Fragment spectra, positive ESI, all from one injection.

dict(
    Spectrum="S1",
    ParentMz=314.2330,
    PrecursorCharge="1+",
    peak_list=[(135.1167,108,"C10H15+"),(137.1324,53,"C10H17+"),(153.1273,908,"C10H17O+"),(171.0651,76,"C8H11O4+"),(171.1378,69,"C10H19O2+"),(255.1592,1000,"C14H23O4+")]
)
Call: The ion is C17H32NO4+. It comes off at 7.7 min.

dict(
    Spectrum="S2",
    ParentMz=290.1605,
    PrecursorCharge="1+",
    peak_list=[(85.0282,95,"C4H5O2+"),(101.0595,63,"C5H9O2+"),(129.0546,305,"C6H9O3+"),(213.0758,1000,"C10H13O5+"),(231.0863,545,"C10H15O6+")]
)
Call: The ion is C13H24NO6+. It comes off at 2.4 min.

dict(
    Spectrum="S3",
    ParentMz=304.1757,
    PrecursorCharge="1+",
    peak_list=[(97.0646,48,"C6H9O+"),(115.0751,64,"C6H11O2+"),(125.0596,434,"C7H9O2+"),(143.0702,247,"C7H11O3+"),(173.0922,102),(227.0914,1000,"C11H15O5+"),(245.1022,440,"C11H17O6+"),(283.6850,71),(286.1762,66)]
)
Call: The ion is C14H26NO6+. It comes off at 3.9 min.

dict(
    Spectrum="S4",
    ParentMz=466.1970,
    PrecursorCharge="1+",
    peak_list=[(128.1186,67,"C6H14N3+"),(128.1296,63),(128.1502,53),(143.0316,60),(191.7685,58),(199.8011,50),(262.9702,61),(271.1089,68),(283.1429,92,"C17H19N2O2+"),(285.1236,598,"C16H17N2O3+"),(297.1234,673,"C17H17N2O3+"),(299.1375,59,"C17H19N2O3+"),(301.1517,72),(306.1336,95,"C16H20NO5+"),(313.1164,53,"C17H17N2O4+"),(331.1298,179,"C20H17N3O2+•"),(341.2786,230),(343.1289,562,"C18H19N2O5+"),(388.1659,280),(393.1699,81,"C24H25O5+"),(404.1961,60,"C24H26N3O3+"),(406.1761,1000,"C23H24N3O4+"),(412.1673,60),(422.2041,58),(430.1762,238,"C25H24N3O4+"),(448.1862,914,"C25H26N3O5+"),(449.1730,64),(451.1668,67)]
)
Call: C25H28N3O6+; most likely C25H27N3O6 as [M+H]+. No structure assigned. It comes off at 8.5 min.
Chance of each structure for C25H27N3O6 [M+H]+: Uroerythrin, C=CC1=C(C)C(=O)N=C1C=c1[nH]c(=Cc2[nH]c(O)c(C)c2CCC(=O)O)c(CCC(=O)O)c1C (25%); C=CC1=C(C)C(=Cc2[nH]c(C=C3NC(=O)C(C)=C3CCC(=O)O)c(CCC(=O)O)c2C)NC1=O (23%); something else (52%)

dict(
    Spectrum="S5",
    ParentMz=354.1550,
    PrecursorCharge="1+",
    peak_list=[(151.0390,1000,"C8H7O3+"),(211.0601,237,"C10H11O5+"),(295.0812,126,"C14H15O7+")]
)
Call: The ion is C17H24NO7+. It comes off at 4.4 min.

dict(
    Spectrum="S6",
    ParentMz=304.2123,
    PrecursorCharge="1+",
    peak_list=[(85.0283,315,"C4H5O2+"),(97.1012,92,"C7H13+"),(103.0390,105,"C4H7O3+"),(125.0961,414,"C8H13O+"),(143.1068,238,"C8H15O2+"),(144.1019,75,"C7H14NO2+"),(145.0497,752,"C6H9O4+"),(227.1281,629,"C12H19O4+"),(245.1387,1000,"C12H21O5+")]
)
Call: The ion is C15H30NO5+. It comes off at 5.8 min.

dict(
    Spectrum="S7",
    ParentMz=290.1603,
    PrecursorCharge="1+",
    peak_list=[(85.0283,187,"C4H5O2+"),(101.0232,517,"C4H5O3+"),(129.0546,1000,"C6H9O3+"),(144.1018,49,"C7H14NO2+"),(147.0652,325,"C6H11O4+"),(185.0446,174),(231.0864,853,"C10H15O6+")]
)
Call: The ion is C13H24NO6+. It comes off at 3.9 min.

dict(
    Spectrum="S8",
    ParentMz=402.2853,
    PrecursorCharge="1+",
    peak_list=[(121.1011,44,"C9H13+"),(127.9886,47),(127.9942,47),(128.0350,82),(128.0670,70),(128.0877,50),(143.0347,43),(155.1431,65,"C10H19O+"),(163.1479,324,"C12H19+"),(177.1633,104,"C13H21+"),(181.1584,188,"C12H21O+"),(187.1482,59,"C14H19+"),(199.1691,103,"C12H23O2+"),(199.8013,67),(205.1588,95,"C14H21O+"),(207.7811,44),(223.1692,186,"C14H23O2+"),(241.1798,783,"C14H25O3+"),(262.9732,57),(283.6852,150),(307.1884,58),(316.1538,44),(316.3568,51),(325.2010,1000,"C18H29O5+"),(341.2146,224),(341.3215,47),(343.2112,73,"C18H31O6+"),(348.9254,53)]
)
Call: The ion is C21H40NO6+. It comes off at 8.0 min.

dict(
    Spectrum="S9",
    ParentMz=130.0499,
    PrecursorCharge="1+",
    peak_list=[(68.8849,56),(68.8885,107),(68.8924,53),(68.8962,40),(68.9032,51),(68.9109,153),(68.9235,49),(68.9277,86),(68.9404,58),(68.9476,54),(68.9573,75),(68.9629,41),(68.9647,41),(68.9739,50),(84.0442,1000,"C4H6NO+"),(128.0404,69),(128.0515,70),(128.0819,46),(128.1158,75),(128.1348,66),(128.1702,57)]
)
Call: The ion is C5H8NO3+. It comes off at 6.1 min.
Chance of each structure: Pyroglutamic acid, O=C1CCC(C(=O)O)N1 as [M+H]+ (10%); 4-hydroxy-2,3-dihydro-1H-pyrrole-2-carboxylic acid, O=C(O)C1CC(O)=CN1 as [M+H]+ (9%); glutamic acid, NC(CCC(=O)O)C(=O)O as [M+H-H2O]+ (4%); something else (77%)

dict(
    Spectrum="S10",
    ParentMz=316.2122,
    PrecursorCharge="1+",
    peak_list=[(127.1117,428,"C8H15O+"),(137.0964,53,"C9H13O+"),(155.1067,1000,"C9H15O2+"),(173.1171,51,"C9H17O3+"),(257.1387,571,"C13H21O5+")]
)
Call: The ion is C16H30NO5+. It comes off at 5.7 min.

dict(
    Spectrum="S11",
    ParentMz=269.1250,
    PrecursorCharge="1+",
    peak_list=[(110.0712,254,"C5H8N3+ histidine immonium"),(156.0767,1000,"C6H10N3O2+ from *NC(Cc1cnc[nH]1)C(=O)O"),(223.1190,347,"C10H15N4O2+"),(251.1138,530,"C11H15N4O3+")]
)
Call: [M+H]+ of N-Acetyl-L-carnosine (C11H16N4O4); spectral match. C(CNC(C)=O)C(=O)NC(Cc1cnc[nH]1)C(=O)O. It comes off at 1.0 min.

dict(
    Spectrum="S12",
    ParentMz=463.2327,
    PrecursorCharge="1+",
    peak_list=[(191.1067,134,"C12H15O2+"),(205.1222,312,"C13H17O2+"),(245.1543,61),(287.2007,1000,"C19H27O2+"),(341.2194,97),(367.1377,56,"C18H23O8+"),(427.2102,80,"C25H31O6+"),(445.2220,101,"C25H33O7+")]
)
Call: The ion is C25H35O8+. It comes off at 9.5 min.

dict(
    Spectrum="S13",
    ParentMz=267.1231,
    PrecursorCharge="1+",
    peak_list=[(93.0697,89,"C7H9+"),(105.0697,235,"C8H9+"),(111.0439,59,"C6H7O2+"),(121.0647,1000,"C8H9O+"),(129.0545,195,"C6H9O3+"),(147.0651,292,"C6H11O4+")]
)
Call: The ion is C14H19O5+. It comes off at 9.5 min.

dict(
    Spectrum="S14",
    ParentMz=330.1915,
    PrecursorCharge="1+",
    peak_list=[(105.0698,178,"C8H9+"),(123.0803,421,"C8H11O+"),(133.0647,70,"C9H9O+"),(151.0754,1000,"C9H11O2+"),(169.0859,252,"C9H13O3+"),(225.1124,90,"C12H17O4+"),(253.1073,900,"C13H17O5+"),(271.1180,43,"C13H19O6+")]
)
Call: The ion is C16H28NO6+. It comes off at 4.9 min.

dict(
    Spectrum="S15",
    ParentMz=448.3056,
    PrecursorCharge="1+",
    peak_list=[(309.2578,388,"C23H33+"),(319.2422,47,"C24H31+"),(337.2528,184,"C24H33O+"),(355.2631,552,"C24H35O2+"),(373.2741,216,"C24H37O3+"),(412.2845,146,"C26H38NO3+"),(430.2949,1000,"C26H40NO4+")]
)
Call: The ion is C26H42NO5+. It comes off at 9.1 min.

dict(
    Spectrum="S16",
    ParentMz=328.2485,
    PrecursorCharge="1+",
    peak_list=[(149.1325,156,"C11H17+"),(167.1430,110,"C11H19O+"),(269.1750,1000,"C15H25O4+")]
)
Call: The ion is C18H34NO4+. Class: Fatty Acyls. It comes off at 8.6 min.

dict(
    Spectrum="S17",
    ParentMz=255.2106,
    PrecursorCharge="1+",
    peak_list=[(81.0697,52,"C6H9+"),(95.0853,80,"C7H11+"),(105.0697,112,"C8H9+"),(107.0854,49,"C8H11+"),(119.0853,74,"C9H11+"),(121.1011,63,"C9H13+"),(131.0853,116,"C10H11+"),(133.1009,95,"C10H13+"),(135.1168,63,"C10H15+"),(145.1010,515,"C11H13+"),(147.1166,300,"C11H15+"),(149.1323,55,"C11H17+"),(151.1480,48,"C11H19+"),(159.1167,542,"C12H15+"),(161.1323,182,"C12H17+"),(171.1168,97,"C13H15+"),(173.1324,596,"C13H17+"),(175.1479,111,"C13H19+"),(185.1324,300,"C14H17+"),(187.1481,159,"C14H19+"),(189.1635,85,"C14H21+"),(199.1480,1000,"C15H19+"),(201.1638,100,"C15H21+"),(213.1639,217,"C16H21+"),(227.1794,157,"C17H23+")]
)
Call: The ion is C19H27+. It comes off at 8.8 min.

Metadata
Acquired on: LTQ Orbitrap
Sample: run type: pooled QC; method: positive ionization, DDA, LTQ Orbitrap
Title: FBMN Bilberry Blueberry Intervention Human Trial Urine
Tags: Metabolomics, Clinical trial, Human Urine, High Resolution LC-MS
